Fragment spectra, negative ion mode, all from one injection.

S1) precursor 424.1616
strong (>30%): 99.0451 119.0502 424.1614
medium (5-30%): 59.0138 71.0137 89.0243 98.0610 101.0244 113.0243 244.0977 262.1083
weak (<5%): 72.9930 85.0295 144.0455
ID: Tentative composition C20H26NO9-. Estimated probability 0.64. Energy setting: 27.5.
Annotated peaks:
- 59.0138 C2H3O2-
- 71.0137 C3H3O2-
- 72.9930 C2HO3-
- 85.0295 C4H5O2-
- 89.0243 C3H5O3-
- 98.0610 C5H8NO-
- 99.0451 C5H7O2-
- 101.0244 C4H5O3-
- 113.0243 C5H5O3-
- 119.0502 C8H7O-
- 144.0455 C9H6NO-
- 244.0977 C14H14NO3-
- 262.1083 C14H16NO4-
- 424.1614 C20H26NO9- (precursor)

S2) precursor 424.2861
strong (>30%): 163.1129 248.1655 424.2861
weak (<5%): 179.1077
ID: Likely formula C27H39NO3 ([M-H]-, ion C27H38NO3-). Class: Benzene and substituted derivatives. Estimated probability 0.94. Energy setting: 27.5.
Annotated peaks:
- 163.1129 C11H15O-
- 248.1655 C15H22NO2-
- 424.2861 C27H38NO3- (precursor)

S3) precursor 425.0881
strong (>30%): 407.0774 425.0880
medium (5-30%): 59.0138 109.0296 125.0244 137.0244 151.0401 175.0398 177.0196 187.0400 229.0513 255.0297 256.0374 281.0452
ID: Likely formula C22H18O9 ([M-H]-, ion C22H17O9-). Estimated probability 0.98. Energy setting: 27.5.
Annotated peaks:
- 59.0138 C2H3O2-
- 109.0296 C6H5O2-
- 125.0244 C6H5O3-
- 137.0244 C7H5O3-
- 151.0401 C8H7O3-
- 175.0398 C10H7O3-
- 177.0196 C9H5O4-
- 187.0400 C11H7O3-
- 229.0513 C13H9O4-
- 256.0374 C14H8O5-•
- 281.0452 C16H9O5-
- 407.0774 C22H15O8-
- 425.0880 C22H17O9- (precursor)

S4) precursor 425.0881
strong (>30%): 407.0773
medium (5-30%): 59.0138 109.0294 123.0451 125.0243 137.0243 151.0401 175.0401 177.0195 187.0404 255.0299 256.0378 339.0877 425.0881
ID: Likely formula C22H18O9 ([M-H]-, ion C22H17O9-). Estimated probability 0.99. Energy setting: 27.5.
Annotated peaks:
- 59.0138 C2H3O2-
- 109.0294 C6H5O2-
- 123.0451 C7H7O2-
- 125.0243 C6H5O3-
- 137.0243 C7H5O3-
- 151.0401 C8H7O3-
- 175.0401 C10H7O3-
- 177.0195 C9H5O4-
- 187.0404 C11H7O3-
- 256.0378 C14H8O5-•
- 339.0877 C19H15O6-
- 407.0773 C22H15O8-
- 425.0881 C22H17O9- (precursor)

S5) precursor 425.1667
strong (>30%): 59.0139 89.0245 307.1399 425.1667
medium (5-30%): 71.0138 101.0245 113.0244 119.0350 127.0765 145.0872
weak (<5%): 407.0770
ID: Ion formula C17H29O12-; adduct and structure open. Estimated probability 0.98. Energy setting: 27.5.
Annotated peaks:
- 59.0139 C2H3O2-
- 71.0138 C3H3O2-
- 89.0245 C3H5O3-
- 101.0245 C4H5O3-
- 113.0244 C5H5O3-
- 119.0350 C4H7O4-
- 127.0765 C7H11O2-
- 145.0872 C7H13O3-
- 307.1399 C13H23O8-
- 425.1667 C17H29O12- (precursor)

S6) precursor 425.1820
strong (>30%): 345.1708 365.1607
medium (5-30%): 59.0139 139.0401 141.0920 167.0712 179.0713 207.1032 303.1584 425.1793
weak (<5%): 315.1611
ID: Ion formula C21H29O9-; adduct and structure open. Class: Prenol lipids. Estimated probability 0.98. Energy setting: 27.5.
Annotated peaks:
- 59.0139 C2H3O2-
- 139.0401 C7H7O3-
- 141.0920 C8H13O2-
- 167.0712 C9H11O3-
- 179.0713 C10H11O3-
- 207.1032 C12H15O3-
- 345.1708 C20H25O5-
- 365.1607 C19H25O7-
- 425.1793 C21H29O9- (precursor)

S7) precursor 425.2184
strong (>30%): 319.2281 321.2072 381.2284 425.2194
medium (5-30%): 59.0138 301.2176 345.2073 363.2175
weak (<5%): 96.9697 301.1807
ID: Likely formula C22H34O8 ([M-H]-, ion C22H33O8-). Estimated probability 0.98. Energy setting: 27.5.
Chance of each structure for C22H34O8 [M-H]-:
- O=C(O)C(CCCCCC1CC=CCC1CCCCCC(C(=O)O)C(=O)O)C(=O)O (0.10)
- CC1CCC(C(CC(=O)O)(C(=O)O)C(CC(=O)O)(C(=O)O)C2CCC(C)CC2)CC1 (0.04)
- not listed (0.86)
Annotated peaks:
- 59.0138 C2H3O2-
- 301.2176 C20H29O2-
- 319.2281 C20H31O3-
- 321.2072 C19H29O4-
- 345.2073 C21H29O4-
- 363.2175 C21H31O5-
- 381.2284 C21H33O6-
- 425.2194 C22H33O8- (precursor)

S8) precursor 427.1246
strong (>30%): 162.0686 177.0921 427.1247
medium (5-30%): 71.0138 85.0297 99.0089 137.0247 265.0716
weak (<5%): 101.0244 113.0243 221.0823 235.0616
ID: Tentative composition C19H23O11-. Estimated probability 0.73. Energy setting: 27.5.
Annotated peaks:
- 71.0138 C3H3O2-
- 85.0297 C4H5O2-
- 99.0089 C4H3O3-
- 113.0243 C5H5O3-
- 137.0247 C7H5O3-
- 162.0686 C10H10O2-•
- 177.0921 C11H13O2-
- 235.0616 C12H11O5-
- 265.0716 C13H13O6-
- 427.1247 C19H23O11- (precursor)

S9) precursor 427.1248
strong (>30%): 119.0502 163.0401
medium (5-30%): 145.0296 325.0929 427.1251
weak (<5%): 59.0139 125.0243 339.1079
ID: Ion formula C19H23O11-; adduct and structure open. Estimated probability 0.98. Energy setting: 27.5.
Annotated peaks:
- 59.0139 C2H3O2-
- 119.0502 C8H7O-
- 145.0296 C9H5O2-
- 163.0401 C9H7O3-
- 325.0929 C15H17O8-
- 427.1251 C19H23O11- (precursor)

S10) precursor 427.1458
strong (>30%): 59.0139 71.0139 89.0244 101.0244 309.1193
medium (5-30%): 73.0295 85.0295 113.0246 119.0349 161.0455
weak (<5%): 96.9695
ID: Tentative composition C16H27O13-. Estimated probability 0.85. Energy setting: 27.5.
Annotated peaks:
- 59.0139 C2H3O2-
- 71.0139 C3H3O2-
- 73.0295 C3H5O2-
- 85.0295 C4H5O2-
- 89.0244 C3H5O3-
- 101.0244 C4H5O3-
- 113.0246 C5H5O3-
- 119.0349 C4H7O4-
- 161.0455 C6H9O5-
- 309.1193 C12H21O9-

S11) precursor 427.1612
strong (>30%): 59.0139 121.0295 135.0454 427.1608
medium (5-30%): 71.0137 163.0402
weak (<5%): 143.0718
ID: Likely formula C20H28O10 ([M-H]-, ion C20H27O10-). Estimated probability 0.88. Energy setting: 27.5.
Annotated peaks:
- 59.0139 C2H3O2-
- 71.0137 C3H3O2-
- 121.0295 C7H5O2-
- 135.0454 C8H7O2-
- 143.0718 C7H11O3-
- 163.0402 C9H7O3-
- 427.1608 C20H27O10- (precursor)

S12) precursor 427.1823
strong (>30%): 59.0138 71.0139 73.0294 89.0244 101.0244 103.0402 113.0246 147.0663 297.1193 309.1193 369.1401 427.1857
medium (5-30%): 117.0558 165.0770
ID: Likely formula C17H32O12 ([M-H]-, ion C17H31O12-). Estimated probability 0.97. Energy setting: 27.5.
Annotated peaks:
- 59.0138 C2H3O2-
- 71.0139 C3H3O2-
- 73.0294 C3H5O2-
- 89.0244 C3H5O3-
- 101.0244 C4H5O3-
- 103.0402 C4H7O3-
- 113.0246 C5H5O3-
- 117.0558 C5H9O3-
- 147.0663 C6H11O4-
- 165.0770 C6H13O5-
- 297.1193 C11H21O9-
- 309.1193 C12H21O9-
- 369.1401 C14H25O11-
- 427.1857 C17H31O12- (precursor)

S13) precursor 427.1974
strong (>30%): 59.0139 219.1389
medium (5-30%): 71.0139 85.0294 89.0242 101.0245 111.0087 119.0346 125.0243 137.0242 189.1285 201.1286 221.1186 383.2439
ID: Likely formula C20H30O7 ([M+HCOO]-, ion C21H31O9-). Estimated probability 0.90. Energy setting: 27.5.
Chance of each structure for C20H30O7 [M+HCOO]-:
- C=C(C)C1C=C2C(=CC(OC3OC(CO)C(O)C(O)C3O)C(O)C2C)CC1 (0.18)
- not listed (0.82)
Annotated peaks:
- 59.0139 C2H3O2-
- 71.0139 C3H3O2-
- 85.0294 C4H5O2-
- 89.0242 C3H5O3-
- 101.0245 C4H5O3-
- 111.0087 C5H3O3-
- 119.0346 C4H7O4-
- 125.0243 C6H5O3-
- 137.0242 C7H5O3-
- 189.1285 C13H17O-
- 201.1286 C14H17O-
- 219.1389 C14H19O2-
- 221.1186 C13H17O3-

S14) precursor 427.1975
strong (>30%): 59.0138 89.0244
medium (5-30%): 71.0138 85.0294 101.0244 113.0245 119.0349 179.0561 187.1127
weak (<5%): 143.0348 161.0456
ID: Ion formula C21H31O9-; adduct and structure open. Estimated probability 0.99. Energy setting: 27.5.
Annotated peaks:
- 59.0138 C2H3O2-
- 71.0138 C3H3O2-
- 85.0294 C4H5O2-
- 89.0244 C3H5O3-
- 101.0244 C4H5O3-
- 113.0245 C5H5O3-
- 119.0349 C4H7O4-
- 161.0456 C6H9O5-
- 179.0561 C6H11O6-
- 187.1127 C13H15O-

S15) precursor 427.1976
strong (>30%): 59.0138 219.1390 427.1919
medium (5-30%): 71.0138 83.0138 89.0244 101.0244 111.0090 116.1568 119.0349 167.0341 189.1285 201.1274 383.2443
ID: Unassigned. Energy setting: 27.5.

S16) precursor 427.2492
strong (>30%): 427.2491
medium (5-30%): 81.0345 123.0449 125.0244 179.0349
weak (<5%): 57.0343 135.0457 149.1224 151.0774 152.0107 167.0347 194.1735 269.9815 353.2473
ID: Likely formula C26H36O5 ([M-H]-, ion C26H35O5-). Class: Fatty Acyls. Estimated probability 1.00. Energy setting: 27.5.
Chance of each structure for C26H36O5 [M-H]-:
- O=C(CCCC=CCC=CCC=CCC=CCCCCCO)c1c(O)cc(O)cc1O (in silico) (0.19)
- CCCC(O)CC=CCC=CCC=CCC=CCCCC(=O)c1c(O)cc(O)cc1O (0.12)
- not listed (0.69)
Annotated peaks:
- 57.0343 C3H5O-
- 81.0345 C5H5O-
- 123.0449 C7H7O2-
- 125.0244 C6H5O3-
- 135.0457 C8H7O2-
- 151.0774 C9H11O2-
- 152.0107 C7H4O4-•
- 167.0347 C8H7O4-
- 179.0349 C9H7O4-
- 427.2491 C26H35O5- (precursor)

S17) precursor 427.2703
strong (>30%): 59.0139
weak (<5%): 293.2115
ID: Ion formula C23H39O7-; adduct and structure open. Estimated probability 0.99. Energy setting: 27.5.
Annotated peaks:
- 59.0139 C2H3O2-

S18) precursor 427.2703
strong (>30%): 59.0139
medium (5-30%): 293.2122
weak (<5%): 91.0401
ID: Ion formula C23H39O7-; adduct and structure open. Estimated probability 1.00. Energy setting: 27.5.
Annotated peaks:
- 59.0139 C2H3O2-
- 293.2122 C18H29O3-

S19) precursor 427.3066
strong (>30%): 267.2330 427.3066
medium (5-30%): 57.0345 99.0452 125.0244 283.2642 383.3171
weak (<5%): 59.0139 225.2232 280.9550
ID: Ion formula C24H43O6-; adduct and structure open. Estimated probability 0.99. Energy setting: 27.5.
Annotated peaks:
- 57.0345 C3H5O-
- 59.0139 C2H3O2-
- 99.0452 C5H7O2-
- 125.0244 C6H5O3-
- 225.2232 C15H29O-
- 267.2330 C17H31O2-
- 283.2642 C18H35O2-
- 383.3171 C23H43O4-
- 427.3066 C24H43O6- (precursor)

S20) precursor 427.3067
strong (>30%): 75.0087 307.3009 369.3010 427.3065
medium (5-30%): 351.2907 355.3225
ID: Likely formula C24H44O6 ([M-H]-, ion C24H43O6-). Estimated probability 0.99. Energy setting: 27.5.
Chance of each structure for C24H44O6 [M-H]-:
- O=C(O)CCCCCCCCCCCCCCCCCCCCC(=O)OCC(=O)O (in silico) (0.10)
- not listed (0.90)
Annotated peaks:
- 75.0087 C2H3O3-
- 307.3009 C21H39O-
- 351.2907 C22H39O3-
- 355.3225 C22H43O3-
- 369.3010 C22H41O4-
- 427.3065 C24H43O6- (precursor)

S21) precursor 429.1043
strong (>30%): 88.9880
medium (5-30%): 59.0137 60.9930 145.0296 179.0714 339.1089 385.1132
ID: Tentative composition C18H21O12-. Estimated probability 0.81. Energy setting: 27.5.
Annotated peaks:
- 59.0137 C2H3O2-
- 60.9930 CHO3-
- 88.9880 C2HO4-
- 145.0296 C9H5O2-
- 179.0714 C10H11O3-
- 339.1089 C16H19O8-

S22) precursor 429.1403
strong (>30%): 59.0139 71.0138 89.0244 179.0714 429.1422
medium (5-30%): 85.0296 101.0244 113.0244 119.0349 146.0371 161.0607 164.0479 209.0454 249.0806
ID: Likely formula C19H26O11 ([M-H]-, ion C19H25O11-). Estimated probability 0.94. Energy setting: 27.5.
Annotated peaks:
- 59.0139 C2H3O2-
- 71.0138 C3H3O2-
- 85.0296 C4H5O2-
- 89.0244 C3H5O3-
- 101.0244 C4H5O3-
- 113.0244 C5H5O3-
- 119.0349 C4H7O4-
- 161.0607 C10H9O2-
- 179.0714 C10H11O3-
- 209.0454 C10H9O5-
- 429.1422 C19H25O11- (precursor)

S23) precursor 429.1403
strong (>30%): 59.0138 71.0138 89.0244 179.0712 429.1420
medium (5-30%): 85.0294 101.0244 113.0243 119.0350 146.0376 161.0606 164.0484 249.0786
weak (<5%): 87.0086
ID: Likely formula C19H26O11 ([M-H]-, ion C19H25O11-). Estimated probability 0.94. Energy setting: 27.5.
Annotated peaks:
- 59.0138 C2H3O2-
- 71.0138 C3H3O2-
- 85.0294 C4H5O2-
- 87.0086 C3H3O3-
- 89.0244 C3H5O3-
- 101.0244 C4H5O3-
- 113.0243 C5H5O3-
- 119.0350 C4H7O4-
- 146.0376 C9H6O2-•
- 161.0606 C10H9O2-
- 164.0484 C9H8O3-•
- 179.0712 C10H11O3-
- 429.1420 C19H25O11- (precursor)

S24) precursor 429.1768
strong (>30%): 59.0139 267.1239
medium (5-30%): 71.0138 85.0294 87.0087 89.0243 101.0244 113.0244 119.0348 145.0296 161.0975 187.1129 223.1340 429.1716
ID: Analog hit: loganic acid | CC1C(O)CC2C(C(=O)O)=COC(OC3OC(CO)C(O)C(O)C3O)C21 | [M-H]- | delta +54.0470 | +C4H6. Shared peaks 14, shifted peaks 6. Formula C20H30O10, [M-H]-. The link is tentative. Energy setting: 27.5.
Annotated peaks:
- 59.0139 C2H3O2-
- 71.0138 C3H3O2-
- 85.0294 C4H5O2-
- 87.0087 C3H3O3-
- 89.0243 C3H5O3-
- 101.0244 C4H5O3-
- 113.0244 C5H5O3-
- 119.0348 C4H7O4-
- 161.0975 C11H13O-
- 187.1129 C13H15O-
- 223.1340 C13H19O3-
- 267.1239 C14H19O5-

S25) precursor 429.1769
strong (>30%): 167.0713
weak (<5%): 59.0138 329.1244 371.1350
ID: Likely formula C20H30O10 ([M-H]-, ion C20H29O10-). Estimated probability 0.99. Energy setting: 27.5.
Annotated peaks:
- 59.0138 C2H3O2-
- 167.0713 C9H11O3-

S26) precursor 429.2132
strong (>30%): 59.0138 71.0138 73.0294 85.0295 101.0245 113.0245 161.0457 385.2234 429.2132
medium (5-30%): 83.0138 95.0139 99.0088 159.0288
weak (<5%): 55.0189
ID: Likely formula C21H34O9 ([M-H]-, ion C21H33O9-). Class: Prenol lipids. Estimated probability 0.95. Energy setting: 27.5.
Annotated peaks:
- 55.0189 C3H3O-
- 59.0138 C2H3O2-
- 71.0138 C3H3O2-
- 73.0294 C3H5O2-
- 83.0138 C4H3O2-
- 85.0295 C4H5O2-
- 95.0139 C5H3O2-
- 99.0088 C4H3O3-
- 101.0245 C4H5O3-
- 113.0245 C5H5O3-
- 161.0457 C6H9O5-
- 385.2234 C20H33O7-
- 429.2132 C21H33O9- (precursor)

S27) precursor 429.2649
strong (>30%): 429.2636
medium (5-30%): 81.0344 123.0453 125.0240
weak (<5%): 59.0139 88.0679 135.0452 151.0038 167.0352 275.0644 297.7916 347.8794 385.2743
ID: Likely formula C26H38O5 ([M-H]-, ion C26H37O5-). Estimated probability 0.73. Energy setting: 27.5.
Chance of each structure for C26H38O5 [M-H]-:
- CCCC=CCCCC=CCCCCCCCC1(O)CC(=O)c2c(O)cc(O)cc2O1 (0.15)
- CCCCCC=CCC=CCCCCCCCC1(O)CC(=O)c2c(O)cc(O)cc2O1 (0.14)
- not listed (0.71)
Annotated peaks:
- 59.0139 C2H3O2-
- 81.0344 C5H5O-
- 123.0453 C7H7O2-
- 125.0240 C6H5O3-
- 135.0452 C8H7O2-
- 167.0352 C8H7O4-
- 385.2743 C25H37O3-
- 429.2636 C26H37O5- (precursor)

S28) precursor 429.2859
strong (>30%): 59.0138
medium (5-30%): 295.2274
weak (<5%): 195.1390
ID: Tentative composition C23H41O7-. Estimated probability 0.81. Energy setting: 27.5.
Annotated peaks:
- 59.0138 C2H3O2-
- 295.2274 C18H31O3-

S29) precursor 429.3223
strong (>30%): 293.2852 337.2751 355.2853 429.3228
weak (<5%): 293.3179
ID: Ion formula C24H45O6-; adduct and structure open. Estimated probability 0.97. Energy setting: 27.5.
Annotated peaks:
- 293.2852 C20H37O-
- 337.2751 C21H37O3-
- 355.2853 C21H39O4-
- 429.3228 C24H45O6- (precursor)

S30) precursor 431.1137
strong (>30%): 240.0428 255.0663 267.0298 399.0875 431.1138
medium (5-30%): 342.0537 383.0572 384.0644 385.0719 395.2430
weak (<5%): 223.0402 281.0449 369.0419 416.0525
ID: Likely formula C25H20O7 ([M-H]-, ion C25H19O7-). Estimated probability 0.88. Energy setting: 27.5.
Annotated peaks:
- 240.0428 C14H8O4-•
- 255.0663 C15H11O4-
- 281.0449 C16H9O5-
- 384.0644 C23H12O6-•
- 385.0719 C23H13O6-
- 399.0875 C24H15O6-
- 431.1138 C25H19O7- (precursor)

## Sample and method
Study organism: Taxus wallichiana var. chinensis
Instrument: Q Exactive
Study: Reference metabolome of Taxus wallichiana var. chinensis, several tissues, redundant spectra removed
